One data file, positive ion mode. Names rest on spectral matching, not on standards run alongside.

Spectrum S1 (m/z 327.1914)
86.0971   13 (C5H12N+),
100.0398   41 (C4H6NO2+),
116.0710   4 (C5H10NO2+),
130.0864   4,
150.0914   4,
154.1229   4 (C9H16NO+),
168.1021   100 (C9H14NO2+),
168.1384   4,
170.1178   21 (C9H16NO2+),
178.0861   8 (C10H12NO2+),
182.1178   26 (C10H16NO2+),
192.1020   5 (C11H14NO2+),
196.0971   23 (C10H14NO3+),
196.1336   14 (C11H18NO2+),
210.1131   9 (C11H16NO3+),
263.1752   4,
264.1588   5 (C15H22NO3+ loss of CH5NO2),
267.1128   8,
267.1707   6 (C14H23N2O3+ loss of C2H4O2),
281.1861   29 (C15H25N2O3+ loss of CH2O2),
309.1824   6 (C16H25N2O4+ loss of H2O),
327.1922   17 (precursor)
Annotation: Likely formula C16H26N2O5 ([M+H]+, ion C16H27N2O5+). tR 5.1 min.

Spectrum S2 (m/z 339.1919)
79.0549   10 (C6H7+),
81.0706   6 (C6H9+),
83.0498   2,
86.0971   2,
97.0653   6 (C6H9O+),
111.0445   58 (C6H7O2+),
125.0600   38 (C7H9O2+),
138.0915   18 (C8H12NO+),
180.1021   100 (C10H14NO2+),
194.1178   62 (C11H16NO2+),
208.0972   3,
222.1127   3,
233.1651   4 (C14H21N2O+),
279.1706   48 (C15H23N2O3+ loss of C2H4O2),
293.1861   27 (C16H25N2O3+ loss of CH2O2),
295.2018   2,
307.1649   5 (C16H23N2O4+ loss of CH4O),
321.1817   3,
339.1918   54 (precursor)
Annotation: Likely formula C17H26N2O5 ([M+H]+, ion C17H27N2O5+). tR 5.1 min.

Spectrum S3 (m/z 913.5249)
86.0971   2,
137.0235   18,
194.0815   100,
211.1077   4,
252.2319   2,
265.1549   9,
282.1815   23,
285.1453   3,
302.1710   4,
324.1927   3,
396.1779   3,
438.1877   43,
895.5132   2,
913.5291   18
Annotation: Unknown. tR 5.2 min.

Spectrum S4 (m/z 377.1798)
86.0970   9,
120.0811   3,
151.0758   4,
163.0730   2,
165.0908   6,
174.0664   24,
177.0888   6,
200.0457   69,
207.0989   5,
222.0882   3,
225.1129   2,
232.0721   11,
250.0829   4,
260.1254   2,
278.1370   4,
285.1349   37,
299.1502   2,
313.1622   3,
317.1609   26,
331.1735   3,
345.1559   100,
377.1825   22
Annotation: No annotation. tR 5.2 min.

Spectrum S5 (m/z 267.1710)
125.0712   12 (C6H9N2O+),
137.1073   1,
151.0867   2,
153.1024   2,
165.1025   2,
166.1102   5,
167.1180   62 (C9H15N2O+),
180.1258   2,
181.1336   5 (C10H17N2O+ loss of C4H6O2),
193.1702   2,
207.1132   2,
207.1494   1,
221.1650   23 (C13H21N2O+ loss of CH2O2),
223.1807   56 (C13H23N2O+ loss of CO2),
235.1455   2,
249.1600   11 (C14H21N2O2+ loss of H2O),
267.1706   100 (precursor)
Annotation: Ion formula C14H23N2O3+; adduct and structure open. tR 5.2 min.

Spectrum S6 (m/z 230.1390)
81.0705   5 (C6H9+),
85.0654   7 (C5H9O+),
86.0607   12 (C4H8NO+),
86.0971   100 (C5H12N+),
115.0394   3,
116.0710   3,
118.0866   21 (C5H12NO2+),
132.1021   19 (C6H14NO2+ loss of C5H6O2),
156.1385   10 (C9H18NO+ loss of C2H2O3),
184.1334   65 (C10H18NO2+ loss of CH2O2),
198.0762   9
Annotation: Likely formula C11H19NO4 ([M+H]+, ion C11H20NO4+). Class: Carboxylic acids and derivatives. tR 5.3 min.

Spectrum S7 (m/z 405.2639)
86.0971   5,
129.0553   5,
145.1013   6 (C11H13+),
147.1169   6 (C11H15+),
159.1169   10 (C12H15+),
185.1327   6 (C14H17+),
195.1165   13 (C15H15+),
197.1321   10 (C15H17+),
199.1482   7 (C15H19+),
209.1324   9 (C16H17+),
211.1477   9 (C16H19+),
223.1484   8,
243.1379   12 (C16H19O2+),
269.1541   6,
305.2264   41 (C23H29+),
309.1852   7 (C21H25O2+ loss of C3H12O3),
323.2372   44 (C23H31O+ loss of CH6O4),
333.2215   19 (C24H29O+ loss of H8O4),
351.2321   100 (C24H31O2+ loss of 3 H2O),
369.2426   74 (C24H33O3+ loss of 2 H2O),
373.1762   6,
387.2526   26 (C24H35O4+ loss of H2O)
Annotation: Putatively 3a-7,12-diketo-cholanic-acid (C24H36O5, [M+H]+): CC(CCC(=O)O)C1CCC2C3C(=O)CC4CC(O)CCC4(C)C3CC(=O)C12C Regioisomers cannot be ruled out by MS2. (Lipids and lipid-like molecules > Steroids and steroid derivatives). tR 5.3 min.

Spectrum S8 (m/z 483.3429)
76.0400   7 (C2H6NO2+),
107.0860   2 (C8H11+),
145.1014   2 (C11H13+),
147.1168   2 (C11H15+),
158.0813   9 (C7H12NO3+ (*C(C)CCC(=O)NCC(=O)O)),
159.1170   4 (C12H15+),
199.1483   6 (C15H19+),
209.1326   15 (C16H17+),
211.1481   4 (C16H19+),
213.1639   8 (C16H21+),
223.1481   3 (C17H19+),
225.1638   3 (C17H21+),
227.1433   12 (C16H19O+),
227.1786   5,
241.1951   3 (C18H25+),
295.2423   3,
319.2422   26 (C24H31+),
337.2527   50 (C24H33O+),
412.2849   100 (C26H38NO3+ loss of H9NO3),
430.2956   40 (C26H40NO4+ loss of 2 H2O + NH3),
448.3060   12,
466.3168   8
Annotation: [M+NH4]+ of glycocholic acid (C26H43NO6); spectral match. CC(CCC(=O)NCC(=O)O)C1CCC2C3C(O)CC4CC(O)CCC4(C)C3CC(O)C12C. tR 5.3 min.

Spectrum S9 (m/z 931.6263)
76.0400   7 (C2H6NO2+),
158.0813   7 (C7H12NO3+),
159.1169   3,
199.1482   5 (C15H19+),
209.1325   13 (C16H17+),
211.1483   3,
213.1638   6 (C16H21+),
223.1481   2,
225.1638   3,
227.1433   10 (C16H19O+),
227.1786   5,
241.1949   3,
295.2418   2,
319.2420   23 (C24H31+),
337.2527   46 (C24H33O+),
412.2848   100 (C26H38NO3+),
430.2954   49 (C26H40NO4+),
448.3060   17 (C26H42NO5+),
466.3167   11 (C26H44NO6+)
Annotation: Ion formula C52H87N2O12+; adduct and structure open. Class: Steroids and steroid derivatives. tR 5.3 min.
Structure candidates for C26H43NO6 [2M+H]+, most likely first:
glycocholic acid, CC(CCC(=O)NCC(=O)O)C1CCC2C3C(O)CC4CC(O)CCC4(C)C3CC(O)C12C 30%
CC(CCC(=O)NCC(=O)O)C1CCC2C3(O)CCC4CC(O)CCC4(C)C3CC(O)C12C 8%
glycohyocholic acid, CC(CCC(=O)NCC(=O)O)C1CCC2C3C(O)C(O)C4CC(O)CCC4(C)C3CCC12C 5%
something else 57%

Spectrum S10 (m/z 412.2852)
76.0400   30 (C2H6NO2+),
95.0861   8 (C7H11+),
105.0704   9 (C8H9+),
107.0860   11 (C8H11+),
133.1014   9 (C10H13+),
145.1013   9 (C11H13+),
157.1013   10 (C12H13+),
158.0814   24 (C7H12NO3+),
159.1170   14 (C12H15+),
185.1327   10 (C14H17+),
199.1483   17 (C15H19+),
209.1326   36 (C16H17+),
211.1483   13 (C16H19+),
213.1639   23 (C16H21+),
225.1639   13 (C17H21+),
227.1434   25 (C16H19O+),
227.1788   17 (C17H23+),
241.1951   10 (C18H25+),
295.2419   10 (C22H31+),
319.2421   56 (C24H31+ loss of C2H7NO3),
337.2528   90 (C24H33O+ loss of C2H5NO2),
412.2851   100 (precursor)
Annotation: Ion formula C26H38NO3+; adduct and structure open. Possibly formed in the source. tR 5.3 min.

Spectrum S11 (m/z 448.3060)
76.0400   20 (C2H6NO2+),
107.0860   6 (C8H11+),
145.1012   6 (C11H13+),
157.1015   6 (C12H13+),
158.0813   18 (C7H12NO3+),
159.1170   10 (C12H15+),
171.1169   6 (C13H15+),
185.1327   7 (C14H17+),
199.1483   13 (C15H19+),
209.1326   28 (C16H17+),
211.1482   9 (C16H19+),
213.1639   18 (C16H21+),
223.1483   7 (C17H19+),
225.1640   7 (C17H21+),
227.1434   18 (C16H19O+),
227.1788   12 (C17H23+),
241.1951   6 (C18H25+),
295.2419   6 (C22H31+),
319.2422   44 (C24H31+),
337.2527   72 (C24H33O+),
412.2848   100 (C26H38NO3+ loss of 2 H2O),
430.2956   14 (C26H40NO4+ loss of H2O)
Annotation: Ion formula C26H42NO5+; adduct and structure open. Class: Steroids and steroid derivatives. tR 5.3 min.

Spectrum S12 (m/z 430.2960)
76.0400   24 (C2H6NO2+),
105.0703   6 (C8H9+),
107.0860   8 (C8H11+),
145.1013   7 (C11H13+),
147.1170   6 (C11H15+),
157.1013   7 (C12H13+),
158.0813   22 (C7H12NO3+),
159.1169   11 (C12H15+),
185.1326   7 (C14H17+),
199.1483   14 (C15H19+),
209.1326   32 (C16H17+),
211.1484   9 (C16H19+),
213.1639   18 (C16H21+),
223.1483   6 (C17H19+),
225.1637   9 (C17H21+),
227.1433   24 (C16H19O+),
227.1786   12,
241.1952   8 (C18H25+),
319.2422   44 (C24H31+),
337.2527   73 (C24H33O+ loss of C2H7NO3),
412.2849   100 (C26H38NO3+ loss of H2O),
430.2949   26 (precursor)
Annotation: Ion formula C26H40NO4+; adduct and structure open. Class: Steroids and steroid derivatives. tR 5.4 min.

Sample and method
Organism or sample type: Alteromonas
Acquired on: Q Exactive
Medium: iron-supplemented medium
Extract: PPL SPE, acidified to pH 2
Genotype: wild type
Title: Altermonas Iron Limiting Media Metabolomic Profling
Tags: Altermonas, Petrobactin, Siderophores, Metabolomics
